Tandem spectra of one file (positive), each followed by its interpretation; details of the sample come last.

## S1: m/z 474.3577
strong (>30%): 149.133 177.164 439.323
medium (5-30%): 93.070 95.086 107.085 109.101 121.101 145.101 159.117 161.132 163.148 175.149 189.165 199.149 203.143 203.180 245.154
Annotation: Ion C29H48NO4+, likely [M+NH4]+ of C29H44O4; structure open. It comes off at 7.0 min.
Candidates for C29H44O4 [M+NH4]+, with the chance of each: CC(C)=CCCC1=C2C(CC3(C)C2CC(O)C2C4(C)CCC(O)C(C)C4CCC23C)OC1=O, p=0.18; CC12CCC(C(=O)O)CC1C1=CC(=O)C3C4(C)CCC(O)C(C)(C)C4CCC3(C)C1(C)CC2, p=0.05; none of these, p=0.77
Peak assignments: 93.070: C7H9+; 95.086: C7H11+; 107.085: C8H11+; 109.101: C8H13+; 121.101: C9H13+; 145.101: C11H13+; 149.133: C11H17+; 159.117: C12H15+; 161.132: C12H17+; 163.148: C12H19+; 175.149: C13H19+; 177.164: C13H21+; 189.165: C14H21+; 199.149: C15H19+; 203.143: C14H19O+; 203.180: C15H23+; 245.154: C16H21O2+

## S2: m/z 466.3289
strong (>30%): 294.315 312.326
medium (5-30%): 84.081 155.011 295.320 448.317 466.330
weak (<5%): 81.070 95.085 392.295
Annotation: Ion C23H49NO6P+, likely [M+H]+ of C23H48NO6P; structure open. Class: Glycerophospholipids. It comes off at 7.1 min.
Peak assignments: 84.081: C5H10N+; 155.011: C3H8O5P+; 294.315: C20H40N+ loss of C3H9O6P; 312.326: C20H42NO+ loss of C3H7O5P; 448.317: C23H47NO5P+ loss of H2O; 466.330: C23H49NO6P+ precursor

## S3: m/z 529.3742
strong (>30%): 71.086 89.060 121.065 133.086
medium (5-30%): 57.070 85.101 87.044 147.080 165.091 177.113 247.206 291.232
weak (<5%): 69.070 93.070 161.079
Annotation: Ion C29H53O8+, likely [M+H]+ of C29H52O8; structure open. Class: Phenol ethers. It comes off at 6.9 min.
Candidates for C29H52O8 [M+H]+, with the chance of each: CCCCCCCCCc1ccc(OCCOCCOCCOCCOCCOCCOCCO)cc1, p=0.43; CCCCCCC(C)(C)c1ccc(OCCOCCOCCOCCOCCOCCOCCO)cc1, p=0.05; CCCCCCCCCc1ccccc1OCCOCCOCCOCCOCCOCCOCCO, p=0.03; none of these, p=0.49
Peak assignments: 57.070: C4H9+; 71.086: C5H11+; 85.101: C6H13+; 87.044: C4H7O2+; 93.070: C7H9+; 121.065: C8H9O+; 147.080: C10H11O+; 165.091: C10H13O2+; 247.206: C17H27O+; 291.232: C19H31O2+

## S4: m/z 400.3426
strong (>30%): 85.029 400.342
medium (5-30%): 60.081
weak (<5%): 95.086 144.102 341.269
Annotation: Composition C23H46NO4+; not identified further. Class: Fatty Acyls. It comes off at 6.8 min.
Peak assignments: 60.081: C3H10N+; 85.029: C4H5O2+; 341.269: C20H37O4+ loss of C3H9N; 400.342: C23H46NO4+ precursor

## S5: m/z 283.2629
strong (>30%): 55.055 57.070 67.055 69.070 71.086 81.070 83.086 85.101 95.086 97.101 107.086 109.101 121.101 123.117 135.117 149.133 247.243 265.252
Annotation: Ion C18H35O2+, likely [M+H]+ of C18H34O2; structure open. It comes off at 7.0 min.
Peak assignments: 55.055: C4H7+; 57.070: C4H9+; 67.055: C5H7+; 69.070: C5H9+; 71.086: C5H11+; 81.070: C6H9+; 83.086: C6H11+; 85.101: C6H13+ loss of C12H22O2; 95.086: C7H11+ loss of C11H24O2; 97.101: C7H13+ loss of C11H22O2; 107.086: C8H11+ loss of C10H24O2; 109.101: C8H13+ loss of C10H22O2; 121.101: C9H13+ loss of C9H22O2; 123.117: C9H15+ loss of C9H20O2; 135.117: C10H15+ loss of C8H20O2; 149.133: C11H17+ loss of C7H18O2

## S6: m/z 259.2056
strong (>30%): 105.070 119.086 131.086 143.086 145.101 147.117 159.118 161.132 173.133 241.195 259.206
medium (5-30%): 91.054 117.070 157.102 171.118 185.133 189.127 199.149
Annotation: Composition C18H27O+; not identified further. Class: Fatty Acyls. It comes off at 6.6 min.
Peak assignments: 91.054: C7H7+ loss of C11H20O; 105.070: C8H9+ loss of C10H18O; 117.070: C9H9+ loss of C9H18O; 119.086: C9H11+ loss of C9H16O; 131.086: C10H11+ loss of C8H16O; 143.086: C11H11+ loss of C7H16O; 145.101: C11H13+ loss of C7H14O; 147.117: C11H15+ loss of C7H12O; 157.102: C12H13+ loss of C6H14O; 159.118: C12H15+ loss of C6H12O; 161.132: C12H17+ loss of C6H10O; 171.118: C13H15+ loss of C5H12O; 173.133: C13H17+ loss of C5H10O; 185.133: C14H17+ loss of C4H10O; 189.127: C13H17O+ loss of C5H10; 199.149: C15H19+ loss of C3H8O; 241.195: C18H25+ loss of H2O; 259.206: C18H27O+ precursor

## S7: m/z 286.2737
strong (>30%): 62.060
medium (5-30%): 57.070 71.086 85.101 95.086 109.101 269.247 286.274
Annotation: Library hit: Pentadecanoyl Ethanolamide; C17H35NO2; [M+H]+; CCCCCCCCCCCCCCC(=O)NCCO. Chain, branch and double-bond positions are not determined. It comes off at 6.9 min.
Peak assignments: 57.070: C4H9+; 62.060: C2H8NO+; 71.086: C5H11+; 85.101: C6H13+; 95.086: C7H11+ loss of C10H25NO2; 109.101: C8H13+ loss of C9H23NO2; 269.247: C17H33O2+ loss of NH3; 286.274: C17H36NO2+ precursor

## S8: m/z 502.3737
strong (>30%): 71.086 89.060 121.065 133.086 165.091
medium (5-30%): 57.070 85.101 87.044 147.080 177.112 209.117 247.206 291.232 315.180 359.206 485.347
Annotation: Composition C27H52NO7+; not identified further. It comes off at 6.9 min.
Peak assignments: 57.070: C4H9+; 71.086: C5H11+; 85.101: C6H13+; 87.044: C4H7O2+; 121.065: C8H9O+; 147.080: C10H11O+; 165.091: C10H13O2+; 209.117: C12H17O3+; 247.206: C17H27O+; 315.180: C16H27O6+ loss of C11H25NO; 359.206: C18H31O7+ loss of C9H21N; 485.347: C27H49O7+ loss of NH3

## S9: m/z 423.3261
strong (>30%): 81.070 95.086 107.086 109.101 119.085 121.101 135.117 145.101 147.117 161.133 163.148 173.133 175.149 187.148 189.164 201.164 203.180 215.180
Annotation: Not annotated. It comes off at 6.6 min.

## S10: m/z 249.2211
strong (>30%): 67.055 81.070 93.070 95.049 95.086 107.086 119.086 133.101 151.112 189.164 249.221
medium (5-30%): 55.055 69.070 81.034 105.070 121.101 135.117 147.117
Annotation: Composition C17H29O+; not identified further. It comes off at 6.6 min.
Peak assignments: 55.055: C4H7+ loss of C13H22O; 67.055: C5H7+ loss of C12H22O; 69.070: C5H9+ loss of C12H20O; 81.034: C5H5O+ loss of C12H24; 81.070: C6H9+ loss of C11H20O; 93.070: C7H9+ loss of C10H20O; 95.049: C6H7O+ loss of C11H22; 95.086: C7H11+ loss of C10H18O; 105.070: C8H9+ loss of C9H20O; 107.086: C8H11+ loss of C9H18O; 119.086: C9H11+ loss of C8H18O; 121.101: C9H13+ loss of C8H16O; 133.101: C10H13+ loss of C7H16O; 135.117: C10H15+ loss of C7H14O; 147.117: C11H15+ loss of C6H14O; 151.112: C10H15O+ loss of C7H14; 189.164: C14H21+ loss of C3H8O; 249.221: C17H29O+ precursor

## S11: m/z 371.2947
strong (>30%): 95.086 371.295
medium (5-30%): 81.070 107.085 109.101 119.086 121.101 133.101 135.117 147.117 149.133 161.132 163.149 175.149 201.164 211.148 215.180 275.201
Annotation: Composition C25H39O2+; not identified further. Class: Steroids and steroid derivatives. It comes off at 6.7 min.
Peak assignments: 81.070: C6H9+; 95.086: C7H11+; 107.085: C8H11+; 109.101: C8H13+; 119.086: C9H11+; 121.101: C9H13+; 133.101: C10H13+; 135.117: C10H15+; 147.117: C11H15+; 149.133: C11H17+; 161.132: C12H17+; 163.149: C12H19+; 175.149: C13H19+ loss of C12H20O2; 201.164: C15H21+ loss of C10H18O2; 211.148: C16H19+ loss of C9H20O2; 215.180: C16H23+ loss of C9H16O2; 275.201: C18H27O2+ loss of C7H12; 371.295: C25H39O2+ precursor

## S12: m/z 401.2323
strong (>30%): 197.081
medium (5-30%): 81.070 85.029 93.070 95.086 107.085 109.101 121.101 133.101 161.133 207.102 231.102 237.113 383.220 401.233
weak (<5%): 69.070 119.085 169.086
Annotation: Composition C24H33O5+; not identified further. It comes off at 6.7 min.
Peak assignments: 69.070: C5H9+; 81.070: C6H9+; 85.029: C4H5O2+; 93.070: C7H9+; 95.086: C7H11+; 107.085: C8H11+; 109.101: C8H13+; 119.085: C9H11+; 121.101: C9H13+; 133.101: C10H13+; 161.133: C12H17+; 169.086: C9H13O3+; 197.081: C10H13O4+; 207.102: C12H15O3+ loss of C12H18O2; 231.102: C14H15O3+ loss of C10H18O2; 237.113: C13H17O4+ loss of C11H16O; 383.220: C24H31O4+ loss of H2O; 401.233: C24H33O5+ precursor

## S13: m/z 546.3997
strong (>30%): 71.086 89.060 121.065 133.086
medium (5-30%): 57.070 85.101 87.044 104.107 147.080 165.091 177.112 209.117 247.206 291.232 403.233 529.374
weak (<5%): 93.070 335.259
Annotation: Composition C29H56NO8+; not identified further. Class: Benzene and substituted derivatives. It comes off at 6.9 min.
Peak assignments: 57.070: C4H9+; 71.086: C5H11+; 85.101: C6H13+; 87.044: C4H7O2+; 121.065: C8H9O+; 147.080: C10H11O+; 165.091: C10H13O2+; 209.117: C12H17O3+; 247.206: C17H27O+; 291.232: C19H31O2+; 403.233: C20H35O8+ loss of C9H21N; 529.374: C29H53O8+ loss of NH3

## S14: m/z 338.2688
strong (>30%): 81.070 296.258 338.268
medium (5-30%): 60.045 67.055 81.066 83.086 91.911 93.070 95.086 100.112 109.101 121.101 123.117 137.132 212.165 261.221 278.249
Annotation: Composition C20H36NO3+; not identified further. It comes off at 6.9 min.
Peak assignments: 60.045: C2H6NO+; 67.055: C5H7+; 81.070: C6H9+; 83.086: C6H11+; 93.070: C7H9+; 95.086: C7H11+; 100.112: C6H14N+; 109.101: C8H13+; 121.101: C9H13+; 123.117: C9H15+; 137.132: C10H17+; 212.165: C12H22NO2+ loss of C8H14O; 261.221: C18H29O+ loss of C2H7NO2; 278.249: C18H32NO+ loss of C2H4O2; 296.258: C18H34NO2+ loss of C2H2O; 338.268: C20H36NO3+ precursor

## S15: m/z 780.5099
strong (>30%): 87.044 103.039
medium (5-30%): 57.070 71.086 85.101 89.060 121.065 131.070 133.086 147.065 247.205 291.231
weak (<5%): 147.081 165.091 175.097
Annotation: Ion C39H74NO14+, likely [M+NH4]+ of C39H70O14; structure open. Class: Phenol ethers. It comes off at 6.8 min.
Candidates for C39H70O14 [M+NH4]+, with the chance of each: CCCCCCCCCc1ccc(OCCOCCOCCOCCOCCOCCOCCOCCOCCOCCOCCOCC(=O)O)cc1, p=0.43; CCC(C)CCC(CC)c1ccc(OCCOCCOCCOCCOCCOCCOCCOCCOCCOCCOCCOCC(=O)O)cc1, p=0.06; none of these, p=0.51
Peak assignments: 57.070: C4H9+; 71.086: C5H11+; 85.101: C6H13+; 87.044: C4H7O2+; 89.060: C4H9O2+; 103.039: C4H7O3+; 121.065: C8H9O+; 131.070: C6H11O3+; 133.086: C6H13O3+; 147.065: C6H11O4+; 247.205: C17H27O+; 291.231: C19H31O2+

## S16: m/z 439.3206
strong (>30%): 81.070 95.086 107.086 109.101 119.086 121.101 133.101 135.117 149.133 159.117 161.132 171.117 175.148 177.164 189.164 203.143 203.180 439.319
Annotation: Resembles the [M+H-H2O]+ spectrum of 3-Hydroxy-11-ursen-28,13-olide (CC1CCC23CCC4(C)C5(C)CCC6C(C)(C)C(O)CCC6(C)C5C=CC4(OC2=O)C3C1C, m/z 437.3414); the precursor differs by +O -CH2. That gives C29H43O3+. The link is tentative. It comes off at 7.1 min.
Peak assignments: 81.070: C6H9+; 95.086: C7H11+; 107.086: C8H11+; 109.101: C8H13+; 119.086: C9H11+; 121.101: C9H13+; 133.101: C10H13+; 135.117: C10H15+; 149.133: C11H17+; 159.117: C12H15+; 161.132: C12H17+; 171.117: C13H15+; 175.148: C13H19+; 177.164: C13H21+; 189.164: C14H21+; 203.143: C14H19O+; 203.180: C15H23+; 439.319: C29H43O3+ precursor

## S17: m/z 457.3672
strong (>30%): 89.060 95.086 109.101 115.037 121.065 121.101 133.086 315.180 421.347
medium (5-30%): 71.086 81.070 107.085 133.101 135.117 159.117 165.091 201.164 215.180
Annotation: Ion C30H49O3+, likely [M+H]+ of C30H48O3; structure open. Class: Prenol lipids. It comes off at 7.0 min.
Peak assignments: 71.086: C5H11+; 81.070: C6H9+; 95.086: C7H11+; 107.085: C8H11+; 109.101: C8H13+; 121.065: C8H9O+; 121.101: C9H13+; 133.101: C10H13+; 135.117: C10H15+; 159.117: C12H15+; 165.091: C10H13O2+; 201.164: C15H21+; 215.180: C16H23+; 421.347: C30H45O+ loss of 2 H2O

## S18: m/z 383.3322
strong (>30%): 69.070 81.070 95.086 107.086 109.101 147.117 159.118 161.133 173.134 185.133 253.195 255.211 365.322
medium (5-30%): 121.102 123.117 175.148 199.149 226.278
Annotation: Composition C27H43O+; not identified further. Class: Steroids and steroid derivatives. It comes off at 6.7 min.
Peak assignments: 69.070: C5H9+; 81.070: C6H9+; 95.086: C7H11+; 107.086: C8H11+; 109.101: C8H13+; 121.102: C9H13+; 123.117: C9H15+; 147.117: C11H15+; 159.118: C12H15+; 161.133: C12H17+; 175.148: C13H19+; 185.133: C14H17+ loss of C13H26O; 199.149: C15H19+ loss of C12H24O; 253.195: C19H25+ loss of C8H18O; 255.211: C19H27+ loss of C8H16O

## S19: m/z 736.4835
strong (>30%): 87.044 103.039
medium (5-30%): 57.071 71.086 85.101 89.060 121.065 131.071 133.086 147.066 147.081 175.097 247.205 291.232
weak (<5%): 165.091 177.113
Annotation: Ion C37H70NO13+, likely [M+NH4]+ of C37H66O13; structure open. Class: Phenol ethers. It comes off at 6.9 min.
Candidates for C37H66O13 [M+NH4]+, with the chance of each: CCCCCCCCCc1ccc(OCCOCCOCCOCCOCCOCCOCCOCCOCCOCCOCC(=O)O)cc1, p=0.45; CCC(C)CCC(CC)c1ccc(OCCOCCOCCOCCOCCOCCOCCOCCOCCOCCOCC(=O)O)cc1, p=0.07; none of these, p=0.48
Peak assignments: 57.071: C4H9+; 71.086: C5H11+; 85.101: C6H13+; 87.044: C4H7O2+; 89.060: C4H9O2+; 103.039: C4H7O3+; 121.065: C8H9O+; 131.071: C6H11O3+; 133.086: C6H13O3+; 147.066: C6H11O4+; 147.081: C10H11O+; 175.097: C8H15O4+; 247.205: C17H27O+; 291.232: C19H31O2+

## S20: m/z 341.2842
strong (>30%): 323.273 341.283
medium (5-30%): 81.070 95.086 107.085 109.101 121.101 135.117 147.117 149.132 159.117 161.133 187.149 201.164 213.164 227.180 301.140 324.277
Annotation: Composition C24H37O+; not identified further. It comes off at 6.8 min.
Peak assignments: 81.070: C6H9+; 95.086: C7H11+; 107.085: C8H11+; 109.101: C8H13+; 121.101: C9H13+; 135.117: C10H15+; 147.117: C11H15+ loss of C13H22O; 149.132: C11H17+ loss of C13H20O; 159.117: C12H15+ loss of C12H22O; 161.133: C12H17+ loss of C12H20O; 187.149: C14H19+ loss of C10H18O; 201.164: C15H21+ loss of C9H16O; 213.164: C16H21+ loss of C8H16O; 227.180: C17H23+ loss of C7H14O; 323.273: C24H35+ loss of H2O; 341.283: C24H37O+ precursor

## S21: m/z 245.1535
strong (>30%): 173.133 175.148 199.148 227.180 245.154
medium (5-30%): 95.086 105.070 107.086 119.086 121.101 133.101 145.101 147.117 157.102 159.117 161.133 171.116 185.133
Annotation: Composition C16H21O2+; not identified further. It comes off at 7.1 min.
Peak assignments: 95.086: C7H11+ loss of C9H10O2; 105.070: C8H9+ loss of C8H12O2; 107.086: C8H11+ loss of C8H10O2; 119.086: C9H11+ loss of C7H10O2; 121.101: C9H13+ loss of C7H8O2; 133.101: C10H13+ loss of C6H8O2; 145.101: C11H13+ loss of C5H8O2; 147.117: C11H15+ loss of C5H6O2; 157.102: C12H13+ loss of C4H8O2; 159.117: C12H15+ loss of C4H6O2; 161.133: C12H17+ loss of C4H4O2; 171.116: C13H15+ loss of C3H6O2; 173.133: C13H17+ loss of C3H4O2; 175.148: C13H19+ loss of C3H2O2; 185.133: C14H17+ loss of C2H4O2; 199.148: C15H19+ loss of CH2O2; 245.154: C16H21O2+ precursor

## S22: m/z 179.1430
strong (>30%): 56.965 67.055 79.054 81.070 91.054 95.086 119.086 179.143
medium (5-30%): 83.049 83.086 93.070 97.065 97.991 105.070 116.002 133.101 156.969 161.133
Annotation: Composition C12H19O+; not identified further. It comes off at 6.5 min.
Peak assignments: 67.055: C5H7+ loss of C7H12O; 79.054: C6H7+ loss of C6H12O; 81.070: C6H9+ loss of C6H10O; 83.049: C5H7O+ loss of C7H12; 83.086: C6H11+ loss of C6H8O; 91.054: C7H7+ loss of C5H12O; 93.070: C7H9+ loss of C5H10O; 95.086: C7H11+ loss of C5H8O; 97.065: C6H9O+ loss of C6H10; 105.070: C8H9+ loss of C4H10O; 119.086: C9H11+ loss of C3H8O; 133.101: C10H13+ loss of C2H6O; 161.133: C12H17+ loss of H2O; 179.143: C12H19O+ precursor

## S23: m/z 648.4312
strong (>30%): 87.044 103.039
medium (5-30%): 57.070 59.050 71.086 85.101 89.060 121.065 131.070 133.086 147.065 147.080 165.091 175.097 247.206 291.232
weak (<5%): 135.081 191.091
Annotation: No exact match. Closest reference: Nonoxynol-9, CCCCCCCCCc1ccc(OCCOCCOCCOCCOCCOCCOCCOCCOCCO)cc1 ([M+NH4]+ 634.4525), shifted by +13.9793 (+O -H2). Formula C33H58O11, [M+NH4]+. Likely change: CH2 oxidized to a carbonyl. Treat the relationship as a lead only. It comes off at 6.9 min.
Peak assignments: 57.070: C4H9+; 71.086: C5H11+; 85.101: C6H13+; 87.044: C4H7O2+; 89.060: C4H9O2+; 103.039: C4H7O3+; 121.065: C8H9O+; 131.070: C6H11O3+; 133.086: C6H13O3+; 135.081: C9H11O+; 147.065: C6H11O4+; 147.080: C10H11O+; 165.091: C10H13O2+; 175.097: C8H15O4+; 191.091: C8H15O5+; 247.206: C17H27O+; 291.232: C19H31O2+

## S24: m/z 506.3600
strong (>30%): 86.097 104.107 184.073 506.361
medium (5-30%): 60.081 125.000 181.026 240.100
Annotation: Lipid LPC O-18:2 (C26H52NO6P, [M+H]+); chains and positions are not fixed. It comes off at 6.6 min.
Peak assignments: 60.081: C3H10N+; 86.097: C5H12N+; 104.107: C5H14NO+; 125.000: C2H6O4P+; 181.026: C5H10O5P+; 184.073: C5H15NO4P+; 240.100: C8H19NO5P+; 506.361: C26H53NO6P+ precursor

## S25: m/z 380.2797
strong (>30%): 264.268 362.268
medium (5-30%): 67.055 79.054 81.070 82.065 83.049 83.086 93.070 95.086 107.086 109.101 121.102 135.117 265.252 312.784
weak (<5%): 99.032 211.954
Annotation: Composition C22H38NO4+; not identified further. It comes off at 6.6 min.
Peak assignments: 67.055: C5H7+; 79.054: C6H7+; 81.070: C6H9+; 82.065: C5H8N+; 83.049: C5H7O+; 83.086: C6H11+; 93.070: C7H9+; 95.086: C7H11+; 107.086: C8H11+; 109.101: C8H13+; 121.102: C9H13+; 135.117: C10H15+; 264.268: C18H34N+ loss of C4H4O4; 265.252: C18H33O+ loss of C4H5NO3; 362.268: C22H36NO3+ loss of H2O

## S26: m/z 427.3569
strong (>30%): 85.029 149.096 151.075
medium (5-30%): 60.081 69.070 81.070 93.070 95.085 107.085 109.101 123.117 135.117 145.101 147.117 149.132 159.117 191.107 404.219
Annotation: Composition C29H47O2+; not identified further. It comes off at 7.0 min.
Candidates for C29H46O2 [M+H]+, with the chance of each: C=C(C)C1CCC2(C=O)CCC3(C)C(CCC4C5(C)CCC(O)C(C)C5CCC43C)C12, p=0.14; CC1(C)CCC23CCC4(C)C(CCC5C6(C)CCC(=O)C(C)(C)C6CCC54C)C2C1O3, p=0.06; CC1(C)CCC2(O)CCC3(C)C(=CCC4C5(C)CCC(=O)C(C)(C)C5CCC43C)C2C1, p=0.05; none of these, p=0.75
Peak assignments: 69.070: C5H9+; 81.070: C6H9+; 85.029: C4H5O2+; 93.070: C7H9+; 95.085: C7H11+; 107.085: C8H11+; 109.101: C8H13+; 123.117: C9H15+; 135.117: C10H15+; 145.101: C11H13+; 147.117: C11H15+; 149.096: C10H13O+; 149.132: C11H17+; 151.075: C9H11O2+; 159.117: C12H15+; 191.107: C12H15O2+

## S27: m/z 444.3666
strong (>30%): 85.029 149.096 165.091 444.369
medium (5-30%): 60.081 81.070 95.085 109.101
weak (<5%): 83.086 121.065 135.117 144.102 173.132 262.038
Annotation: [M+H]+ of CAR 18:0;O, C25H49NO5 (rule-based lipid annotation). The places of the oxygens and of any double bond are not determined. It comes off at 6.7 min.
Peak assignments: 60.081: C3H10N+; 81.070: C6H9+; 83.086: C6H11+; 85.029: C4H5O2+; 95.085: C7H11+; 109.101: C8H13+; 149.096: C10H13O+; 165.091: C10H13O2+; 173.132: C13H17+; 444.369: C25H50NO5+ precursor

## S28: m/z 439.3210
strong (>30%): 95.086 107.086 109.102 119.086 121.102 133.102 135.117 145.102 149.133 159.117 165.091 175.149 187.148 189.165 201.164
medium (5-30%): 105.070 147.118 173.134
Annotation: Composition C29H43O3+; not identified further. It comes off at 6.6 min.
Peak assignments: 95.086: C7H11+; 105.070: C8H9+; 107.086: C8H11+; 109.102: C8H13+; 119.086: C9H11+; 121.102: C9H13+; 133.102: C10H13+; 135.117: C10H15+; 145.102: C11H13+; 147.118: C11H15+; 149.133: C11H17+; 159.117: C12H15+; 165.091: C10H13O2+; 187.148: C14H19+; 189.165: C14H21+; 201.164: C15H21+

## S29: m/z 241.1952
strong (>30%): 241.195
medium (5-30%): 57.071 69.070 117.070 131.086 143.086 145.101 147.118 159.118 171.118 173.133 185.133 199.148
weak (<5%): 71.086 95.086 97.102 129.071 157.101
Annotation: Composition C18H25+; not identified further. It comes off at 6.6 min.
Peak assignments: 57.071: C4H9+ loss of C14H16; 69.070: C5H9+ loss of C13H16; 71.086: C5H11+ loss of C13H14; 95.086: C7H11+ loss of C11H14; 97.102: C7H13+ loss of C11H12; 117.070: C9H9+ loss of C9H16; 129.071: C10H9+ loss of C8H16; 131.086: C10H11+ loss of C8H14; 143.086: C11H11+ loss of C7H14; 145.101: C11H13+ loss of C7H12; 147.118: C11H15+ loss of C7H10; 157.101: C12H13+ loss of C6H12; 171.118: C13H15+ loss of C5H10; 173.133: C13H17+ loss of C5H8; 185.133: C14H17+ loss of C4H8; 199.148: C15H19+ loss of C3H6; 241.195: C18H25+ precursor

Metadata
Organism: Mus musculus
MS platform: Q Exactive
Material: stool
Method: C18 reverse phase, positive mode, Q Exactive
Sleep: ad libitum
Strain: C57BL/6N
Treatment: BBS (control)
Latitude and longitude as deposited: 42.06 N, 87.67 W
Extract: methanol-water (1:1)
Time: surgery
Project: ONR Primary - Stool
Tags: sleep, GNPS, ONR, Stool, Metabolomics
